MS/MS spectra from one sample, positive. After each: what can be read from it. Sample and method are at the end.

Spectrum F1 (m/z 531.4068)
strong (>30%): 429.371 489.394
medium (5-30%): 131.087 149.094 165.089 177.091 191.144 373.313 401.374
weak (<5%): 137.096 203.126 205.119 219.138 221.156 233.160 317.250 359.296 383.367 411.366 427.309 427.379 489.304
C33H55O5+; most likely C33H54O5 as [M+H]+. No structure assigned. It comes off at 339 s.
Ranked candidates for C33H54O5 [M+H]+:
  CC(=O)Oc1c(C)c(C)c2c(c1C)CC(OC(C)=O)C(C)(CCCC(C)CCCC(C)CCCC(C)C)O2 0.07
  CCCCCCCCCCCCCCCCC(COC(C)=O)C1Cc2c(C)c(OC(C)=O)c(C)c(C)c2O1 0.07
  CC(=O)OCC(=O)Oc1c(C)c(C)c2c(c1C)CCC(C)(CCCC(C)CCCC(C)CCCC(C)C)O2 0.05
  vitamin e succinate, Cc1c(C)c2c(c(C)c1OC(=O)CCC(=O)O)CCC(C)(CCCC(C)CCCC(C)CCCC(C)C)O2 0.05
  CCCCCCCCCCCCCCCCCCOC(=O)CC1Cc2c(C)c(OC(C)=O)c(C)c(C)c2O1 0.04
  something else 0.72
Fragment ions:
  177.091 C11H13O2+
  191.144 C13H19O+
  401.374 C28H49O+
  429.371 C29H49O2+
  489.394 C31H53O4+

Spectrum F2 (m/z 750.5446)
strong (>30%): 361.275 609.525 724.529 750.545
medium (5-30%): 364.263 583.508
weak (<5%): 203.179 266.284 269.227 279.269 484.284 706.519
Lipid PE O-38:6 (C43H76NO7P, [M+H]+); chains and positions are not fixed. It comes off at 395 s.
Fragment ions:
  266.284 C18H36N+
  361.275 C23H37O3+
  583.508 C39H67O3+
  609.525 C41H69O3+
  724.529 C41H75NO7P+
  750.545 C43H77NO7P+ precursor

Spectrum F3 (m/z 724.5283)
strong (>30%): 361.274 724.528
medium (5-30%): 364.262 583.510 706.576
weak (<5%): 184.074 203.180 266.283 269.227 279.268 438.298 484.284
Ion formula C41H75NO7P+; adduct and structure open. Likely class: Glycerophospholipids. It comes off at 395 s.
Fragment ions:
  203.180 C15H23+
  266.283 C18H36N+
  279.268 C19H35O+
  361.274 C23H37O3+
  484.284 C25H43NO6P+
  583.510 C39H67O3+
  724.528 C41H75NO7P+ precursor

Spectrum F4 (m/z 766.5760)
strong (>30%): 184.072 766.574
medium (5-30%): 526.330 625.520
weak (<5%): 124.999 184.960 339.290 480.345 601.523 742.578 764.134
[M+H]+ of PC O-36:5, C44H80NO7P (rule-based lipid annotation). It comes off at 387 s.
Fragment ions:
  124.999 C2H6O4P+
  184.072 C5H15NO4P+
  480.345 C24H51NO6P+
  526.330 C28H49NO6P+
  766.574 C44H81NO7P+ precursor

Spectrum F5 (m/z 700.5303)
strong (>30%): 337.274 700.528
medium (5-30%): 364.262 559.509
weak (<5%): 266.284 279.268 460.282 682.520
Ion formula C39H75NO7P+; adduct and structure open. Likely class: Glycerophospholipids. It comes off at 400 s.
Fragment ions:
  279.268 C19H35O+
  337.274 C21H37O3+
  460.282 C23H43NO6P+
  559.509 C37H67O3+
  700.528 C39H75NO7P+ precursor

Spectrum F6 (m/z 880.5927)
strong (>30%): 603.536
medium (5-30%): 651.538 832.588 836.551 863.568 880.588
Lipid: PI 36:2 (C45H83O13P, [M+NH4]+). It comes off at 356 s.
Fragment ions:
  603.536 C39H71O4+
  863.568 C45H84O13P+
  880.588 C45H87NO13P+ precursor

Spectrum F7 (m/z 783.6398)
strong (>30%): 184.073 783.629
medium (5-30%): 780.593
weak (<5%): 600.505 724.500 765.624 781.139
Fragments are those of a sphingomyelin. Mass fits SM 40:3;O2, C45H87N2O6P, as [M+H]+. It comes off at 401 s.
Fragment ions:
  184.073 C5H15NO4P+
  765.624 C45H86N2O5P+
  783.629 C45H88N2O6P+ precursor

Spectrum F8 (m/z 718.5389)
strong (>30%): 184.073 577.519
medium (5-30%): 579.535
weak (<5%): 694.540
Ion formula C39H77NO8P+; adduct and structure open. Likely class: Glycerophospholipids. It comes off at 405 s.
Fragment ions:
  184.073 C5H15NO4P+
  577.519 C37H69O4+
  579.535 C37H71O4+

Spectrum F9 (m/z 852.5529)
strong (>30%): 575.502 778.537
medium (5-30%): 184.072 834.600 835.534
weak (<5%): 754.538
C43H83NO13P+; most likely C43H79O13P as [M+NH4]+. No structure assigned. It comes off at 315 s.
Fragment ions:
  184.072 C5H15NO4P+
  575.502 C37H67O4+
  835.534 C43H80O13P+

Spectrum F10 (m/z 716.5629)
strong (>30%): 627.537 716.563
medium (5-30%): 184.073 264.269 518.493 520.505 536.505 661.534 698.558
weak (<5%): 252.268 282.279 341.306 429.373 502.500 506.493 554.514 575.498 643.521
Level 3: PC O-32:2 | C40H78NO7P | [M+H]+. It comes off at 355 s.
Fragment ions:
  184.073 C5H15NO4P+
  264.269 C18H34N+
  341.306 C21H41O3+
  502.500 C34H64NO+
  506.493 C33H64NO2+
  518.493 C34H64NO2+
  520.505 C34H66NO2+
  536.505 C34H66NO3+
  716.563 C40H79NO7P+ precursor

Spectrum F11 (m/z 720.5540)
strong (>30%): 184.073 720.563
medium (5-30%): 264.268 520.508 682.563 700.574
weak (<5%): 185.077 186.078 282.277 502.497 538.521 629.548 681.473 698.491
Fragments are those of a phosphatidylcholine. Mass fits PC 31:0, C39H78NO8P, as [M+H]+. It comes off at 368 s.
Fragment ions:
  184.073 C5H15NO4P+
  264.268 C18H34N+
  502.497 C34H64NO+
  520.508 C34H66NO2+

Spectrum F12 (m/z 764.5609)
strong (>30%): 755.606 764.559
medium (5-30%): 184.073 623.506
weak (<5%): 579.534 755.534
[M+H]+ of PC O-36:6, C44H78NO7P (rule-based lipid annotation). It comes off at 365 s.
Fragment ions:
  184.073 C5H15NO4P+
  579.534 C37H71O4+
  623.506 C41H67O4+
  764.559 C44H79NO7P+ precursor

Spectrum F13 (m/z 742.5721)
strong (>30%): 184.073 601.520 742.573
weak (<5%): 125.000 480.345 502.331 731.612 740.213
Level 3: PC O-34:3 | C42H80NO7P | [M+H]+. Only the total of carbons and double bonds is known. It comes off at 386 s.
Fragment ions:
  184.073 C5H15NO4P+
  502.331 C26H49NO6P+
  601.520 C39H69O4+
  742.573 C42H81NO7P+ precursor

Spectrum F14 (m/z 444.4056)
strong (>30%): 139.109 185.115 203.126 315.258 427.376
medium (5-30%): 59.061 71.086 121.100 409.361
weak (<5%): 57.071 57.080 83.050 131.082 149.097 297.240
C26H54NO4+; most likely C26H50O4 as [M+NH4]+. No structure assigned. Likely class: Fatty Acyls. It comes off at 331 s.
Ranked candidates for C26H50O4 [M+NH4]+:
  Dioctyl sebacate, CCCCCCCCOC(=O)CCCCCCCCC(=O)OCCCCCCCC 0.30
  bis(6-methylheptyl) decanedioate, CC(C)CCCCCOC(=O)CCCCCCCCC(=O)OCCCCCC(C)C 0.08
  bis (2ethylhexyl) sebacate, CCCCC(CC)COC(=O)CCCCCCCCC(=O)OCC(CC)CCCC 0.07
  bis(2-propylpentyl) decanedioate, CCCC(CCC)COC(=O)CCCCCCCCC(=O)OCC(CCC)CCC 0.03
  something else 0.52
Fragment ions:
  57.071 C4H9+
  71.086 C5H11+
  121.100 C9H13+
  149.097 C10H13O+
  185.115 C10H17O3+
  203.126 C10H19O4+
  427.376 C26H51O4+

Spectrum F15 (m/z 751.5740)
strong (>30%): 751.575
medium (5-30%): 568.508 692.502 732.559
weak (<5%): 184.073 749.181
Lipid SM 36:2;O2 (C41H81N2O6P, [M+Na]+); chains and positions are not fixed. It comes off at 358 s.
Fragment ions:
  692.502 C38H72NNaO6P+
  751.575 C41H81N2NaO6P+ precursor

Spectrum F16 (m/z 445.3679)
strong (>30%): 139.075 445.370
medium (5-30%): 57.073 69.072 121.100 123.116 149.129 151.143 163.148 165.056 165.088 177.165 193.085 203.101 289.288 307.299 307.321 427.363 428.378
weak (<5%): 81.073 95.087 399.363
Ion formula C29H49O3+; adduct and structure open. It comes off at 302 s.
Fragment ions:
  121.100 C9H13+
  123.116 C9H15+
  139.075 C8H11O2+
  163.148 C12H19+
  165.056 C9H9O3+
  193.085 C11H13O3+
  289.288 C21H37+
  307.299 C21H39O+
  399.363 C28H47O+
  445.370 C29H49O3+ precursor

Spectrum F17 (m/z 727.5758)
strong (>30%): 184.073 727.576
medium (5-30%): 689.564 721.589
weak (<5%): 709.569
Level 3: SM 36:3;O2 | C41H79N2O6P | [M+H]+. It comes off at 327 s.
Fragment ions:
  184.073 C5H15NO4P+
  727.576 C41H80N2O6P+ precursor

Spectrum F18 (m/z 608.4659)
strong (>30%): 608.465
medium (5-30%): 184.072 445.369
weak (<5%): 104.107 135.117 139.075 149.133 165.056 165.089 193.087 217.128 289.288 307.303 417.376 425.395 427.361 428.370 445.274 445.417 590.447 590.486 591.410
LPC 24:0, C32H66NO7P, [M+H]+; lysophosphatidylcholine by its class-specific fragments. It comes off at 303 s.
Fragment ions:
  104.107 C5H14NO+
  135.117 C10H15+
  139.075 C8H11O2+
  149.133 C11H17+
  184.072 C5H15NO4P+
  193.087 C11H13O3+
  289.288 C21H37+
  425.395 C27H53O3+
  428.370 C25H50NO4+
  445.369 C29H49O3+
  608.465 C32H67NO7P+ precursor

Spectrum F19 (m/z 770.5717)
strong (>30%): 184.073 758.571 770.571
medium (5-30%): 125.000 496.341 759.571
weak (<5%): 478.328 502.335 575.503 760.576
Ion formula C43H81NO8P+; adduct and structure open. It comes off at 368 s.
Fragment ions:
  125.000 C2H6O4P+
  184.073 C5H15NO4P+
  496.341 C24H51NO7P+
  770.571 C43H81NO8P+ precursor

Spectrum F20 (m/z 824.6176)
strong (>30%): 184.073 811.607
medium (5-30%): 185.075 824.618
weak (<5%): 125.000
Ion formula C47H87NO8P+; adduct and structure open. It comes off at 406 s.
Fragment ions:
  184.073 C5H15NO4P+
  824.618 C47H87NO8P+ precursor

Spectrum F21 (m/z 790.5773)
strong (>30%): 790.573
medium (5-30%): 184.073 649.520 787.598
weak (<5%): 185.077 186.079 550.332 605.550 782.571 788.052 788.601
ether phosphatidylcholine; PC O-38:7; C46H80NO7P; [M+H]+. It comes off at 381 s.
Fragment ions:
  184.073 C5H15NO4P+
  605.550 C39H73O4+
  790.573 C46H81NO7P+ precursor

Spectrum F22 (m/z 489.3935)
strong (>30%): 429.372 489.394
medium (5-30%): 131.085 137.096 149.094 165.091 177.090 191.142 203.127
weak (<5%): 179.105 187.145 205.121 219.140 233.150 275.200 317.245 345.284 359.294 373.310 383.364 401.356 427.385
Ion formula C31H53O4+; adduct and structure open. It comes off at 339 s.
Fragment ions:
  131.085 C10H11+
  137.096 C9H13O+
  165.091 C10H13O2+
  177.090 C11H13O2+
  191.142 C13H19O+
  203.127 C10H19O4+
  359.294 C24H39O2+
  373.310 C25H41O2+
  429.372 C29H49O2+
  489.394 C31H53O4+ precursor

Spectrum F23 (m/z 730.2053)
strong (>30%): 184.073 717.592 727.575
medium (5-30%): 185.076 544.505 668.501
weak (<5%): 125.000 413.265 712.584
Unknown. It comes off at 360 s.

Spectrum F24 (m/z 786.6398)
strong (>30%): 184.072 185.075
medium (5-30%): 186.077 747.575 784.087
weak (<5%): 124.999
The ion is best explained as C45H89NO7P+. It comes off at 378 s.
Fragment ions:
  124.999 C2H6O4P+
  184.072 C5H15NO4P+

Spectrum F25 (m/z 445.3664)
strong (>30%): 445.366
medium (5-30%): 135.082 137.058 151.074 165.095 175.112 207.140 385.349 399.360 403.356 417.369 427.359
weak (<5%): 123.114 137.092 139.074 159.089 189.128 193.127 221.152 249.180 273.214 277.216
Ion formula C29H49O3+; adduct and structure open. It comes off at 385 s.
Fragment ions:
  135.082 C9H11O+
  137.058 C8H9O2+
  175.112 C12H15O+
  189.128 C13H17O+
  221.152 C14H21O2+
  277.216 C18H29O2+
  385.349 C27H45O+
  399.360 C28H47O+
  403.356 C27H47O2+
  417.369 C28H49O2+
  427.359 C29H47O2+
  445.366 C29H49O3+ precursor

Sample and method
Method: QTOF positive mode
Run type: pooled QC
Project: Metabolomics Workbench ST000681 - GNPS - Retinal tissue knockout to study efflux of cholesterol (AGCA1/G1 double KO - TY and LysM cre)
